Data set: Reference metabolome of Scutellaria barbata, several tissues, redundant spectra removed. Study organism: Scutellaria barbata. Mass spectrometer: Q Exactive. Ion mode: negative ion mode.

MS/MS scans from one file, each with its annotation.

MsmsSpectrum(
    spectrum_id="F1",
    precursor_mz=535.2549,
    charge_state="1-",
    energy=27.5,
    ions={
    331.1917: (100, "C20H27O4-"),
    535.2554: (35, "C28H39O10- precursor"),
    301.1812: (22, "C19H25O3-"),
    475.2340: (16, "C26H35O8- (C2H4O2 lost)"),
    313.1814: (12, "C20H25O3-"),
    59.0138: (9, "C2H3O2-"),
    329.1760: (6, "C20H25O4-"),
    493.2459: (5, "C26H37O9- (C2H2O lost)"),
    330.1831: 5,
    287.1656: (4, "C18H23O3-")
}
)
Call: Ion formula C28H39O10-; adduct and structure open. Confidence 1.00.

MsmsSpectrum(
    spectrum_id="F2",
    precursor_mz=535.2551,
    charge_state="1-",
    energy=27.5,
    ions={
    331.1916: (100, "C20H27O4-"),
    535.2557: (24, "C28H39O10- precursor"),
    332.1955: 6,
    193.0507: (5, "C10H9O4-"),
    287.2009: 4,
    134.0376: 3
}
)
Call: C28H39O10-; most likely C28H40O10 as [M-H]-. No structure assigned. Confidence 0.96.

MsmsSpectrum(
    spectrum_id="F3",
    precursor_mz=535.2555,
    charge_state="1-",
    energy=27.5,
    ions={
    331.1916: (100, "C20H27O4-"),
    535.2555: (28, "C28H39O10- precursor"),
    301.1810: (24, "C19H25O3-"),
    313.1812: (12, "C20H25O3-"),
    332.1949: 5,
    272.1419: 4
}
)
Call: C28H39O10-; most likely C28H40O10 as [M-H]-. No structure assigned. Confidence 0.99.

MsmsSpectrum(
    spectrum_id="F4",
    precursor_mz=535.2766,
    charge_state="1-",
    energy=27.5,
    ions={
    491.2867: (100, "C24H43O10- (CO2 lost)"),
    59.0139: (74, "C2H3O2-"),
    331.1920: 59,
    287.2229: (39, "C16H31O4-"),
    449.2771: (31, "C22H41O9- (C3H2O3 lost)"),
    71.0140: (31, "C3H3O2-"),
    431.2651: (17, "C22H39O8- (C3H4O4 lost)"),
    61.9883: 15,
    73.0295: (14, "C3H5O2-"),
    101.0245: (13, "C4H5O3-")
}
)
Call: Ion formula C25H43O12-; adduct and structure open. Confidence 0.99.

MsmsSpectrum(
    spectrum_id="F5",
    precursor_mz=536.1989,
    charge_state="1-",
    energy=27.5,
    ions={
    61.9884: 100,
    59.0139: (42, "C2H3O2-"),
    71.0138: 3
}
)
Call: Level 4: C22H34NO14-.

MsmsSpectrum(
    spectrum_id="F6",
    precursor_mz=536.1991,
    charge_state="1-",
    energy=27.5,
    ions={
    61.9884: 100,
    59.0139: (31, "C2H3O2-")
}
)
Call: Level 4: C22H34NO14-.

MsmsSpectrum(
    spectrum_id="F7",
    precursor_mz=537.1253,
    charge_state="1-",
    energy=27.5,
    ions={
    152.0117: (100, "C7H4O4-•"),
    537.1254: (87, "C24H25O14- precursor"),
    108.0218: (51, "C6H4O2-•"),
    137.0246: (28, "C7H5O3-"),
    399.0934: (22, "C17H19O11- (C7H6O3 lost)"),
    417.1039: (21, "C17H21O12- (C7H4O2 lost)"),
    59.0139: (19, "C2H3O2-"),
    71.0139: (17, "C3H3O2-"),
    93.0347: (16, "C6H5O-"),
    109.0297: (16, "C6H5O2-")
}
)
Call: Ion formula C24H25O14-; adduct and structure open. Confidence 0.99.

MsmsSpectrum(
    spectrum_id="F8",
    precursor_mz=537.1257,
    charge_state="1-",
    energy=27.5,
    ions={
    191.0351: (100, "C10H7O4-"),
    190.0273: (34, "C10H6O4-•"),
    395.0984: (30, "C18H19O10- (C6H6O4 lost)"),
    215.0350: (10, "C12H7O4-"),
    505.0993: (8, "C23H21O13- (CH4O lost)"),
    161.0244: (8, "C9H5O3-"),
    173.0247: 6,
    163.0402: (5, "C9H7O3-"),
    96.9601: 4,
    189.0192: 4
}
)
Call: C24H25O14-; most likely C24H26O14 as [M-H]-. No structure assigned. Confidence 0.94.

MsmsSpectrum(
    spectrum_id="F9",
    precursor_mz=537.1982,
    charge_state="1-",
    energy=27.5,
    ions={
    375.1452: (100, "C20H23O7- (C6H10O5 lost)"),
    537.1984: (30, "C26H33O12- precursor"),
    342.1110: (12, "C19H18O6-•"),
    298.1204: 10,
    254.0953: 5,
    376.1489: 5
}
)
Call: C26H33O12-; most likely C26H34O12 as [M-H]-. No structure assigned. Confidence 0.98.

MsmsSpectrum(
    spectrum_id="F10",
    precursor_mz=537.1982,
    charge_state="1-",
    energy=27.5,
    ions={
    375.1452: (100, "C20H23O7- (C6H10O5 lost)"),
    537.1985: (33, "C26H33O12- precursor"),
    342.1115: (11, "C19H18O6-•"),
    298.1216: 9,
    376.1487: 6,
    254.0953: 5,
    269.1177: 3
}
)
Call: C26H33O12-; most likely C26H34O12 as [M-H]-. No structure assigned. Confidence 0.97.

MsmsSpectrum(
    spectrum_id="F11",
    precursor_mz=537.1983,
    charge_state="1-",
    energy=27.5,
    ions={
    537.1980: (100, "C26H33O12- precursor"),
    167.0352: (54, "C8H7O4-"),
    59.0139: (44, "C2H3O2-"),
    387.1662: (39, "C18H27O9- (C8H6O3 lost)"),
    209.0456: (26, "C10H9O5-"),
    123.0453: (22, "C7H7O2-"),
    153.0196: (15, "C7H5O4-"),
    152.0118: (9, "C7H4O4-•"),
    109.0296: (9, "C6H5O2-"),
    463.1622: (9, "C23H27O10- (C3H6O2 lost)")
}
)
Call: Ion formula C26H33O12-; adduct and structure open. Confidence 1.00.

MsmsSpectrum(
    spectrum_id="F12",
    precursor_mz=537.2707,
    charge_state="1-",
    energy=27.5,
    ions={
    537.2717: (100, "C28H41O10- precursor"),
    333.2073: (70, "C20H29O4-"),
    59.0138: (36, "C2H3O2-"),
    477.2497: (24, "C26H37O8- (C2H4O2 lost)"),
    495.2597: (17, "C26H39O9- (C2H2O lost)"),
    315.1972: (17, "C20H27O3-"),
    61.9883: 14,
    303.1967: (12, "C19H27O3-"),
    71.0139: (12, "C3H3O2-"),
    101.0247: (11, "C4H5O3-")
}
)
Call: Ion formula C28H41O10-; adduct and structure open. Likely class: Prenol lipids. Confidence 1.00.

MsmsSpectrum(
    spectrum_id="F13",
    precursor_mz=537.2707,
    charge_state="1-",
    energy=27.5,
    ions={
    537.2717: (100, "C28H41O10- precursor"),
    333.2073: (70, "C20H29O4-"),
    59.0138: (36, "C2H3O2-"),
    477.2497: (24, "C26H37O8- (C2H4O2 lost)"),
    495.2597: (17, "C26H39O9- (C2H2O lost)"),
    315.1972: (17, "C20H27O3-"),
    61.9883: 14,
    303.1967: (12, "C19H27O3-"),
    71.0139: (12, "C3H3O2-"),
    101.0247: (11, "C4H5O3-")
}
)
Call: Ion formula C28H41O10-; adduct and structure open. Likely class: Prenol lipids. Confidence 1.00.

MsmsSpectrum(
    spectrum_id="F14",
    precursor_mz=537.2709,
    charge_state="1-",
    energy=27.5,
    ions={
    59.0139: (100, "C2H3O2-"),
    101.0245: (19, "C4H5O3-"),
    71.0139: (19, "C3H3O2-"),
    537.2714: (16, "C28H41O10- precursor"),
    85.0296: (11, "C4H5O2-"),
    477.2488: (10, "C26H37O8- (C2H4O2 lost)"),
    433.2593: (9, "C25H37O6- (C3H4O4 lost)"),
    113.0245: (9, "C5H5O3-"),
    73.0295: (8, "C3H5O2-"),
    451.2701: (7, "C25H39O7- (C3H2O3 lost)")
}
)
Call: Ion formula C28H41O10-; adduct and structure open. Likely class: Prenol lipids. Confidence 0.99.

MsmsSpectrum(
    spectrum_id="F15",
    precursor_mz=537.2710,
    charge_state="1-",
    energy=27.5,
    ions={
    59.0139: (100, "C2H3O2-"),
    495.2606: (57, "C26H39O9- (C2H2O lost)"),
    333.2074: (26, "C20H29O4-"),
    71.0139: (25, "C3H3O2-"),
    477.2501: (23, "C26H37O8- (C2H4O2 lost)"),
    101.0245: (21, "C4H5O3-"),
    85.0296: (16, "C4H5O2-"),
    537.2722: (13, "C28H41O10- precursor"),
    315.1969: (12, "C20H27O3-"),
    299.1653: (11, "C19H23O3-")
}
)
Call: Ion formula C28H41O10-; adduct and structure open. Confidence 0.99.

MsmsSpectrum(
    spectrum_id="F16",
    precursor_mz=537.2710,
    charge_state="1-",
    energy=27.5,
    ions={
    59.0139: (100, "C2H3O2-"),
    477.2499: (86, "C26H37O8- (C2H4O2 lost)"),
    71.0139: (22, "C3H3O2-"),
    495.2591: (21, "C26H39O9- (C2H2O lost)"),
    537.2784: 14,
    85.0296: (14, "C4H5O2-"),
    333.2080: (13, "C20H29O4-"),
    113.0245: (13, "C5H5O3-"),
    101.0247: (12, "C4H5O3-"),
    89.0245: (9, "C3H5O3-")
}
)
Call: Ion formula C28H41O10-; adduct and structure open. Likely class: Prenol lipids. Confidence 0.99.

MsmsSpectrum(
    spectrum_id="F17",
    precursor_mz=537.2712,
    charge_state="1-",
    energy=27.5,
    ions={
    333.2074: (100, "C20H29O4-"),
    289.1813: (39, "C18H25O3-"),
    537.2711: (29, "C28H41O10- precursor"),
    315.1968: (8, "C20H27O3-"),
    334.2107: 5,
    59.0139: 3
}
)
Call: C28H41O10-; most likely C28H42O10 as [M-H]-. No structure assigned. Likely class: Prenol lipids. Confidence 0.96.
Ranked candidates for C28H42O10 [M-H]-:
- 0.14 CC(=O)OCC1OC(Oc2c(C(C)CO)cc3c(c2O)C2(C)CCC(O)C(C)(C)C2CC3)C(O)C(O)C1O (in silico)
- 0.03 6'-O-Acetylpaiculoside II, C=C1C2CC(O)C3C4(C)CCCC(C)(C(=O)OC5OC(COC(C)=O)C(O)C(O)C5O)C4CCC3(C2)C1O
- 0.83 something else

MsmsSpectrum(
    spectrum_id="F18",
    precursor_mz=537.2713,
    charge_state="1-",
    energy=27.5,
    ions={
    315.1968: (100, "C20H27O3-"),
    333.2075: (66, "C20H29O4-"),
    537.2704: (32, "C28H41O10- precursor"),
    59.0139: (25, "C2H3O2-"),
    477.2499: (12, "C26H37O8- (C2H4O2 lost)"),
    285.1863: (12, "C19H25O2-"),
    71.0138: (5, "C3H3O2-"),
    316.1998: 5,
    495.2596: (5, "C26H39O9- (C2H2O lost)"),
    88.9881: 3
}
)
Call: Ion formula C28H41O10-; adduct and structure open. Likely class: Prenol lipids. Confidence 0.98.

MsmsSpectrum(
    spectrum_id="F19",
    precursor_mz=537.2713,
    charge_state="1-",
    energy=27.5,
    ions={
    59.0139: (100, "C2H3O2-"),
    477.2500: (56, "C26H37O8- (C2H4O2 lost)"),
    71.0139: (37, "C3H3O2-"),
    73.0296: (34, "C3H5O2-"),
    101.0246: (24, "C4H5O3-"),
    113.0246: (22, "C5H5O3-"),
    89.0245: (14, "C3H5O3-"),
    495.2599: (13, "C26H39O9- (C2H2O lost)"),
    537.2744: (12, "C28H41O10- precursor"),
    137.0246: (12, "C7H5O3-")
}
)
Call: Ion formula C28H41O10-; adduct and structure open. Likely class: Prenol lipids. Confidence 0.99.

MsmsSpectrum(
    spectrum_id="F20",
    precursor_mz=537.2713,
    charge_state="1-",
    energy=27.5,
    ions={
    59.0139: (100, "C2H3O2-"),
    477.2500: (56, "C26H37O8- (C2H4O2 lost)"),
    71.0139: (37, "C3H3O2-"),
    73.0296: (34, "C3H5O2-"),
    101.0246: (24, "C4H5O3-"),
    113.0246: (22, "C5H5O3-"),
    89.0245: (14, "C3H5O3-"),
    495.2599: (13, "C26H39O9- (C2H2O lost)"),
    537.2744: (12, "C28H41O10- precursor"),
    137.0246: (12, "C7H5O3-")
}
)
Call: Ion formula C28H41O10-; adduct and structure open. Likely class: Prenol lipids. Confidence 0.99.

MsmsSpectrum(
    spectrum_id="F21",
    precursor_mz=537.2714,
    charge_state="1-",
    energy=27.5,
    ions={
    333.2072: (100, "C20H29O4-"),
    537.2708: (28, "C28H41O10- precursor"),
    303.1967: (24, "C19H27O3-"),
    315.1965: (11, "C20H27O3-"),
    334.2105: 5,
    59.0138: 4,
    274.1577: 4
}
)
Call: C28H41O10-; most likely C28H42O10 as [M-H]-. No structure assigned. Likely class: Prenol lipids. Confidence 0.99.
Ranked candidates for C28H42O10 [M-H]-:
- 0.14 CC(=O)OCC1OC(Oc2c(C(C)CO)cc3c(c2O)C2(C)CCC(O)C(C)(C)C2CC3)C(O)C(O)C1O (in silico)
- 0.03 6'-O-Acetylpaiculoside II, C=C1C2CC(O)C3C4(C)CCCC(C)(C(=O)OC5OC(COC(C)=O)C(O)C(O)C5O)C4CCC3(C2)C1O
- 0.83 something else

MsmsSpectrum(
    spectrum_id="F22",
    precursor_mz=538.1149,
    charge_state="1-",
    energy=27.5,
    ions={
    229.0507: (100, "C13H9O4-"),
    201.0558: (89, "C12H9O3-"),
    390.0625: (79, "C21H12NO7- (C9H8O2 lost)"),
    494.1250: (75, "C29H20NO7- (CO2 lost)"),
    538.1152: (59, "C30H20NO9- precursor"),
    268.0618: (54, "C15H10NO4-"),
    280.0620: (45, "C16H10NO4-"),
    171.0454: (37, "C11H7O2-"),
    136.0041: 34,
    362.0674: (33, "C20H12NO6- (C10H8O3 lost)")
}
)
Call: C30H20NO9-; most likely C30H21NO9 as [M-H]-. No structure assigned. Confidence 0.98.

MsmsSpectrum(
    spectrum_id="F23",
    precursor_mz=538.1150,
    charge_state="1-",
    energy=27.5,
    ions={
    229.0506: (100, "C13H9O4-"),
    390.0623: (80, "C21H12NO7- (C9H8O2 lost)"),
    280.0620: (73, "C16H10NO4-"),
    201.0558: (67, "C12H9O3-"),
    494.1246: (61, "C29H20NO7- (CO2 lost)"),
    268.0618: (56, "C15H10NO4-"),
    520.1033: (49, "C30H18NO8- (H2O lost)"),
    65.9985: (42, "C3NO-"),
    175.9992: 41,
    255.0664: (38, "C15H11O4-")
}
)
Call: C30H20NO9-; most likely C30H21NO9 as [M-H]-. No structure assigned. Confidence 0.98.

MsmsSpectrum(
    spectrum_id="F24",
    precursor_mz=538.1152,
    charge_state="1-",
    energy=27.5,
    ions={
    538.1148: (100, "C30H20NO9- precursor"),
    494.1255: (86, "C29H20NO7- (CO2 lost)"),
    282.0417: (64, "C15H8NO5-"),
    280.0618: (62, "C16H10NO4-"),
    229.0508: (60, "C13H9O4-"),
    390.0617: (58, "C21H12NO7- (C9H8O2 lost)"),
    268.0619: (53, "C15H10NO4-"),
    201.0558: (51, "C12H9O3-"),
    171.0455: (47, "C11H7O2-"),
    255.0665: (40, "C15H11O4-")
}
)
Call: C30H20NO9-; most likely C30H21NO9 as [M-H]-. No structure assigned. Confidence 0.96.

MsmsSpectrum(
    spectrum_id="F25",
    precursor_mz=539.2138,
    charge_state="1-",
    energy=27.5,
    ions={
    539.2136: (100, "C26H35O12- precursor"),
    495.2244: (17, "C25H35O10- (CO2 lost)"),
    333.1711: (12, "C19H25O5-"),
    229.1600: (11, "C16H21O-"),
    71.0139: (10, "C3H3O2-"),
    59.0139: (10, "C2H3O2-"),
    85.0296: (6, "C4H5O2-"),
    87.0087: (5, "C3H3O3-"),
    521.2037: (5, "C26H33O11- (H2O lost)"),
    101.0245: (5, "C4H5O3-")
}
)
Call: C26H35O12-; most likely C26H36O12 as [M-H]-. No structure assigned. Confidence 0.99.

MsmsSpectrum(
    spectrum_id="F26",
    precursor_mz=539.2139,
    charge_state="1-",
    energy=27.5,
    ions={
    377.1609: (100, "C20H25O7- (C6H10O5 lost)"),
    539.2138: (98, "C26H35O12- precursor"),
    347.1502: (70, "C19H23O6- (C7H12O6 lost)"),
    303.1239: (23, "C17H19O5-"),
    61.9884: 21,
    329.1392: (14, "C19H21O5-"),
    255.1034: (7, "C16H15O3-"),
    267.1031: (7, "C17H15O3-"),
    59.0139: (6, "C2H3O2-"),
    285.1129: (6, "C17H17O4-")
}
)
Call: Ion formula C26H35O12-; adduct and structure open. Confidence 0.99.

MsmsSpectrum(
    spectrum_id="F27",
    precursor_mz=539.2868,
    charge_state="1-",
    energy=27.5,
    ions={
    59.0139: (100, "C2H3O2-"),
    71.0139: (16, "C3H3O2-"),
    101.0246: (10, "C4H5O3-"),
    539.2869: (9, "C28H43O10- precursor"),
    335.2230: 8,
    73.0296: (8, "C3H5O2-"),
    291.2333: 8,
    85.0295: (6, "C4H5O2-"),
    113.0246: (6, "C5H5O3-"),
    161.0458: (6, "C6H9O5-")
}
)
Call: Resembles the [M-H]- spectrum of a known compound (C=C1C(OC2OC(CO)C(O)C(O)C2O)CC2C(C)(C)C(O)CCC2(C)C1CCC(C)=CCOC(=O)CC(=O)O, m/z 569.2967); the precursor differs by -CH2O. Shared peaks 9, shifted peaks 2. Formula C28H44O10, [M-H]-. The formula is firmer than the structure.

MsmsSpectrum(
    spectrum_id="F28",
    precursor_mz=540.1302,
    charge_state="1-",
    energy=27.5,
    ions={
    125.0246: (100, "C6H5O3-"),
    540.1310: (58, "C30H22NO9- precursor"),
    255.0666: (48, "C15H11O4-"),
    268.0618: (45, "C15H10NO4-"),
    138.0198: (39, "C6H4NO3-"),
    284.0567: (34, "C15H10NO5-"),
    271.0613: (32, "C15H11O5-"),
    57.0345: (16, "C3H5O-"),
    136.0041: 16,
    269.0452: (15, "C15H9O5-")
}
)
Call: Formula only (level 4): C30H23NO9, [M-H]-.

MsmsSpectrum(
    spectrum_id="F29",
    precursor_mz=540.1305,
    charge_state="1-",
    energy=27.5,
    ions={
    269.0456: (100, "C15H9O5-"),
    241.0508: (34, "C14H9O4-"),
    271.0608: (26, "C15H11O5-"),
    270.0773: (24, "C15H12NO4-"),
    540.1252: (21, "C30H22NO9- precursor"),
    65.0033: (16, "C4HO-"),
    478.1315: (16, "C29H20NO6- (CH2O3 lost)"),
    522.1190: (16, "C30H20NO8- (H2O lost)"),
    268.0618: (15, "C15H10NO4-"),
    164.9830: 14
}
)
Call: Level 4: C30H23NO9 | [M-H]-.

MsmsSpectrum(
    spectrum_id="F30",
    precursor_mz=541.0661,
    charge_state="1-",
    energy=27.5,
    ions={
    299.0563: (100, "C16H11O6-"),
    284.0330: (56, "C15H8O6-•"),
    461.1097: (38, "C22H21O11- (SO3 lost)"),
    541.0668: (18, "C22H21O14S- precursor"),
    88.9882: (17, "C2HO4-"),
    165.9909: 14,
    110.0013: 11,
    137.9957: 7,
    300.0591: 5,
    283.0244: 4
}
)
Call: C22H21O14S-; most likely C22H22O14S as [M-H]-. No structure assigned. Confidence 0.98.

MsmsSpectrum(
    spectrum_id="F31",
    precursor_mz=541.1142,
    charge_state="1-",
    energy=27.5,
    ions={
    269.0456: (100, "C15H9O5-"),
    271.0611: (57, "C15H11O5-"),
    164.9832: 43,
    541.1104: (28, "C30H21O10- precursor"),
    65.0033: (27, "C4HO-"),
    136.9883: 19,
    243.0663: (18, "C14H11O4-"),
    299.0556: (15, "C16H11O6-"),
    257.0464: (14, "C14H9O5-"),
    69.1002: 9
}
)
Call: Ion formula C30H21O10-; adduct and structure open. Confidence 1.00.

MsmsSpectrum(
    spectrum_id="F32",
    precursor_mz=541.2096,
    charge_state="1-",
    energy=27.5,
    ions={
    117.0348: (100, "C8H5O-"),
    541.2108: (64, "C29H33O10- precursor"),
    137.0246: (46, "C7H5O3-"),
    497.2200: (40, "C28H33O8- (CO2 lost)"),
    59.0138: (38, "C2H3O2-"),
    479.2072: (36, "C28H31O7- (CH2O3 lost)"),
    405.1707: (35, "C25H25O5- (C4H8O5 lost)"),
    201.0558: (33, "C12H9O3-"),
    255.0301: 29,
    93.0347: (25, "C6H5O-")
}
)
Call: C29H33O10-; most likely C29H34O10 as [M-H]-. No structure assigned. Confidence 0.97.

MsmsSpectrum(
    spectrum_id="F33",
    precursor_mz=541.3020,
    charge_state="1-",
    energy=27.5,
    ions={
    59.0138: (100, "C2H3O2-"),
    73.0295: (61, "C3H5O2-"),
    101.0245: (43, "C4H5O3-"),
    541.3024: (26, "C28H45O10- precursor"),
    71.0139: (24, "C3H3O2-"),
    83.0139: (15, "C4H3O2-"),
    337.2389: (14, "C20H33O4-"),
    161.0458: (12, "C6H9O5-"),
    113.0246: (9, "C5H5O3-"),
    89.0246: (5, "C3H5O3-")
}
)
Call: C28H45O10-; most likely C28H46O10 as [M-H]-. No structure assigned. Confidence 0.95.

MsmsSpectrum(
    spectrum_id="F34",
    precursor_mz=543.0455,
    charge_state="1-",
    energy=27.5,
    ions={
    301.0356: (100, "C15H9O7-"),
    543.0454: (39, "C21H19O15S- precursor"),
    139.0039: 13,
    463.0880: (13, "C21H19O12- (SO3 lost)"),
    111.0092: (9, "C5H3O3-"),
    302.0388: 4,
    96.9602: (4, "HO4S-"),
    135.0454: 4,
    380.9911: 3,
    165.0196: 3
}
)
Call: C21H19O15S-; most likely C21H20O15S as [M-H]-. No structure assigned. Confidence 0.94.

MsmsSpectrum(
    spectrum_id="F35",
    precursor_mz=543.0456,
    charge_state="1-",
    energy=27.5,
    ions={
    96.9603: (100, "HO4S-"),
    254.9817: (97, "C6H7O9S-"),
    287.0566: (50, "C15H11O6-"),
    119.0504: (21, "C8H7O-"),
    175.0252: (20, "C6H7O6-"),
    71.0140: (16, "C3H3O2-"),
    113.0245: (16, "C5H5O3-"),
    543.0461: (16, "C21H19O15S- precursor"),
    89.0069: (14, "C3H5OS-"),
    367.0123: (14, "C15H11O9S- (C6H8O6 lost)")
}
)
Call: Ion formula C21H19O15S-; adduct and structure open. Confidence 0.99.

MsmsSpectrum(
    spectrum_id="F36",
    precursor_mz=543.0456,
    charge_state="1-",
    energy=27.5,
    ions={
    96.9602: (100, "HO4S-"),
    254.9818: (88, "C6H7O9S-"),
    175.0250: (15, "C6H7O6-"),
    71.0139: (13, "C3H3O2-"),
    543.0460: (12, "C21H19O15S- precursor"),
    210.9920: (9, "C5H7O7S-"),
    138.9709: (8, "C2H3O5S-"),
    287.0566: (8, "C15H11O6-"),
    115.0039: (8, "C4H3O4-"),
    113.0246: (7, "C5H5O3-")
}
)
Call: C21H19O15S-; most likely C21H20O15S as [M-H]-. No structure assigned. Confidence 0.99.

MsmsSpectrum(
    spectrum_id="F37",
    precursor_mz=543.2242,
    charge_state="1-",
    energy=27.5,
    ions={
    543.2246: (100, "C29H35O10- precursor"),
    117.0348: (36, "C8H5O-"),
    59.0138: (8, "C2H3O2-"),
    93.0347: (6, "C6H5O-"),
    407.1493: (5, "C24H23O6- (C5H12O4 lost)"),
    481.1877: (5, "C27H29O8- (C2H6O2 lost)"),
    469.1867: (5, "C26H29O8- (C3H6O2 lost)"),
    257.0468: (4, "C14H9O5-"),
    263.1300: (4, "C15H19O4-"),
    499.1990: (3, "C27H31O9- (C2H4O lost)")
}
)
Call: Ion formula C29H35O10-; adduct and structure open. Confidence 1.00.

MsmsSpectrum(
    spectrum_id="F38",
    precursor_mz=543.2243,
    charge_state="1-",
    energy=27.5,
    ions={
    119.0504: (100, "C8H7O-"),
    353.1609: (66, "C18H25O7- (C11H10O3 lost)"),
    145.0297: (19, "C9H5O2-"),
    161.0607: (19, "C10H9O2-"),
    59.0139: (18, "C2H3O2-"),
    473.2186: (17, "C26H33O8- (C3H2O2 lost)"),
    207.1394: (16, "C13H19O2-"),
    279.1235: (16, "C15H19O5-"),
    471.2403: (13, "C27H35O7- (C2O3 lost)"),
    543.2231: (13, "C29H35O10- precursor")
}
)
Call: C29H35O10-; most likely C29H36O10 as [M-H]-. No structure assigned. Confidence 0.91.
